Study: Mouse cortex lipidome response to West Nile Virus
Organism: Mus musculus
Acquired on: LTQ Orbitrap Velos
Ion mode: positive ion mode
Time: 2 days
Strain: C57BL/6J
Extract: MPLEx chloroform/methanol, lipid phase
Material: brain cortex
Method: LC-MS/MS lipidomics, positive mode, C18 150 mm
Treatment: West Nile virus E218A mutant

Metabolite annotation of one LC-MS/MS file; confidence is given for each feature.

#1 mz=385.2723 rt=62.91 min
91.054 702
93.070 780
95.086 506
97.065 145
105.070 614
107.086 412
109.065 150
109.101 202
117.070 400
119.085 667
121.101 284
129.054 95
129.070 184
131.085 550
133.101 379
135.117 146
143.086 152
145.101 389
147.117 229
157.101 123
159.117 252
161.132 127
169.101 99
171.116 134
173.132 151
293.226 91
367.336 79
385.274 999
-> Ion formula C25H37O3+; adduct and structure open.

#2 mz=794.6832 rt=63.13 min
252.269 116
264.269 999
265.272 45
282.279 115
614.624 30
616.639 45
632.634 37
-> Assigned ions: 616.639 C42H82NO+, 282.279 C18H36NO+, 264.269 C18H34N+, 252.269 C17H34N+. Ion C48H92NO7+, likely [M+H-H2O]+ of C48H93NO8; structure open. Likely class: Sphingolipids.

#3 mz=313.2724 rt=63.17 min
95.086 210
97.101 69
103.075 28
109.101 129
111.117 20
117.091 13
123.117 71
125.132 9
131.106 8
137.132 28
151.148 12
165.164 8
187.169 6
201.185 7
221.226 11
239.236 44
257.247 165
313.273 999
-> Peaks explained: 257.247 C16H33O2+, 95.086 C7H11+. Ion formula C19H37O3+; adduct and structure open. Likely class: Glycerolipids.

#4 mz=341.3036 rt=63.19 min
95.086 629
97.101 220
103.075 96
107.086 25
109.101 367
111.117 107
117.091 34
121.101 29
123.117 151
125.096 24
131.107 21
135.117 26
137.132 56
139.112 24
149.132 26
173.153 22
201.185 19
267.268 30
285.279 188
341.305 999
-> Ion formula C21H41O3+; adduct and structure open. Likely class: Glycerolipids.

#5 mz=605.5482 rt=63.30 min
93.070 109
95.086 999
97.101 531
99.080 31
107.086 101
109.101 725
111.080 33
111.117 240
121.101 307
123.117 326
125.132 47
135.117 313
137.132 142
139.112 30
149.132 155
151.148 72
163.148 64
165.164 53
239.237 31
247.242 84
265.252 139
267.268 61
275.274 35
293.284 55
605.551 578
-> Ion C39H73O4+, likely [M+H-H2O]+ of C39H74O5; structure open. Likely class: Glycerolipids.

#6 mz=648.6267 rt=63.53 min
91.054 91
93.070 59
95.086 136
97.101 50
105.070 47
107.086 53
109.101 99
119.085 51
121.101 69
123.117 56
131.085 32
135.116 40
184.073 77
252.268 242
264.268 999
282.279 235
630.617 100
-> Main product ions: 282.279 C18H36NO+, 264.268 C18H34N+, 252.268 C17H34N+. Cer 18:1;O2/24:1, C42H81NO3, [M+H]+; ceramide by its class-specific fragments.

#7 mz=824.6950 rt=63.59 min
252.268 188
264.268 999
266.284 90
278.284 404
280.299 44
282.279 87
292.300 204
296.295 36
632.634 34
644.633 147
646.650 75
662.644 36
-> Fragments are those of a hexosylceramide. Mass fits HexCer 43:2;O2, C49H93NO8, as [M+H]+.

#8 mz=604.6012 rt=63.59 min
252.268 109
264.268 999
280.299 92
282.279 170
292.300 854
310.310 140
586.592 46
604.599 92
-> Lipid: Cer 40:1;O2 (C40H79NO3, [M+H-H2O]+). Sum composition; the individual chains are not resolved.

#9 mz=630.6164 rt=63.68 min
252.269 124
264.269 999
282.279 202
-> Fragments are those of a ceramide. Mass fits Cer 18:1;O2/24:1, C42H81NO3, as [M+H-H2O]+.

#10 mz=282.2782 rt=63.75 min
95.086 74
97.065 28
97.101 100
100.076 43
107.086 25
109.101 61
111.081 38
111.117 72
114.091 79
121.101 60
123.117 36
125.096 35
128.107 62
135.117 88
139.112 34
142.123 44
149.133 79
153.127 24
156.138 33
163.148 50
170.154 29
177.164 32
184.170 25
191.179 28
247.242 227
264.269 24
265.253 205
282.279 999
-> Ion formula C18H36NO+; adduct and structure open. Likely class: Fatty Acyls.

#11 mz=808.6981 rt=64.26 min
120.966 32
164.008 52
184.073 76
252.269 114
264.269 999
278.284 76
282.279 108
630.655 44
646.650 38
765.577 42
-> Peaks explained: 282.279 C18H36NO+, 278.284 C19H36N+, 264.269 C18H34N+, 252.269 C17H34N+. Ion C49H94NO7+, likely [M+H-H2O]+ of C49H95NO8; structure open.

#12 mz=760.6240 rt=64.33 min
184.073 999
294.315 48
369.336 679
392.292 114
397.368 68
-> Main product ions: 397.368 C25H49O3+, 392.292 C20H43NO4P+, 369.336 C23H45O3+, 184.073 C5H15NO4P+. Ion C43H87NO7P+, likely [M+H]+ of C43H86NO7P; structure open. Likely class: Glycerophospholipids.

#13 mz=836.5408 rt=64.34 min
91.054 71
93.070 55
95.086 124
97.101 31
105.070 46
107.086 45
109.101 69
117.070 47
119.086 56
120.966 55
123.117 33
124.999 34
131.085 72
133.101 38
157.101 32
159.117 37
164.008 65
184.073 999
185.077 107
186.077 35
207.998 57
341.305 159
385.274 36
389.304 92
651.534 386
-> phosphatidylserine; PS 40:6; C46H78NO10P; [M+H]+.

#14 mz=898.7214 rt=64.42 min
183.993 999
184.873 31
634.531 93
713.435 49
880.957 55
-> Unknown.

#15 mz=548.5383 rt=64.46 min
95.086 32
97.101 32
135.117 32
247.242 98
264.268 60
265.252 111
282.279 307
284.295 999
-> Ion formula C36H70NO2+; adduct and structure open. Likely class: Fatty Acyls.

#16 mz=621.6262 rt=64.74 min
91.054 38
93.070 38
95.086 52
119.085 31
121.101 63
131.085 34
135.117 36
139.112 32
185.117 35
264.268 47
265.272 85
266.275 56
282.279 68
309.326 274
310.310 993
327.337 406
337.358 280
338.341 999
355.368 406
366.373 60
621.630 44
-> Peaks explained: 338.341 C22H44NO+, 310.310 C20H40NO+. Ion C40H81N2O2+, likely [M+H]+ of C40H80N2O2; structure open.
Candidates for C40H80N2O2 [M+H]+, with the chance of each: CCCCCCCCCCCCCCCCCCCC(=O)NCCNC(=O)CCCCCCCCCCCCCCCCC (in silico) 0.21; something else 0.79

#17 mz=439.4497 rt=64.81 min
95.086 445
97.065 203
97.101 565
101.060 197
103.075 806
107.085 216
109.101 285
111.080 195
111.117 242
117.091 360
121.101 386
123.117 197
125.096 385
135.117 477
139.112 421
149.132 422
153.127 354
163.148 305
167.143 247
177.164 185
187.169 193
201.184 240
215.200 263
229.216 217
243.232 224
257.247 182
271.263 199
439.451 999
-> Ion C29H59O2+, likely [M+H]+ of C29H58O2; structure open. Likely class: Fatty Acyls.
Candidates for C29H58O2 [M+H]+, with the chance of each: Methyl octacosanoate, CCCCCCCCCCCCCCCCCCCCCCCCCCCC(=O)OC 0.24; ethyl heptacosanoate, CCCCCCCCCCCCCCCCCCCCCCCCCCC(=O)OCC 0.04; pentyl tetracosanoate, CCCCCCCCCCCCCCCCCCCCCCCC(=O)OCCCCC 0.04; something else 0.68

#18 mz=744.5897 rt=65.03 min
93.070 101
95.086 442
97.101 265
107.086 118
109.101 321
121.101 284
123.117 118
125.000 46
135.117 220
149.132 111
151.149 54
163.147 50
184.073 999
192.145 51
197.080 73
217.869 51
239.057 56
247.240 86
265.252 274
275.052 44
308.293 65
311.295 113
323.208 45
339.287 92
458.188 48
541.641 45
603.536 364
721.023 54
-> Lipid: PC O-34:2 (C42H82NO7P, [M+H]+).

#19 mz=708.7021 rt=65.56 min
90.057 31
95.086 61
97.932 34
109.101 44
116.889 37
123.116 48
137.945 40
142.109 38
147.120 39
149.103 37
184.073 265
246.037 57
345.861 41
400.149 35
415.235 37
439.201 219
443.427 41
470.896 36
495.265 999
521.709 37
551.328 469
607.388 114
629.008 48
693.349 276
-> No annotation.

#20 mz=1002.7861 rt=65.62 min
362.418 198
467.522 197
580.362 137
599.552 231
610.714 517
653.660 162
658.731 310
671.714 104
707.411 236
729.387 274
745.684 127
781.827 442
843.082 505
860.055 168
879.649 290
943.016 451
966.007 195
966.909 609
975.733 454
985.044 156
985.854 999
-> No annotation.
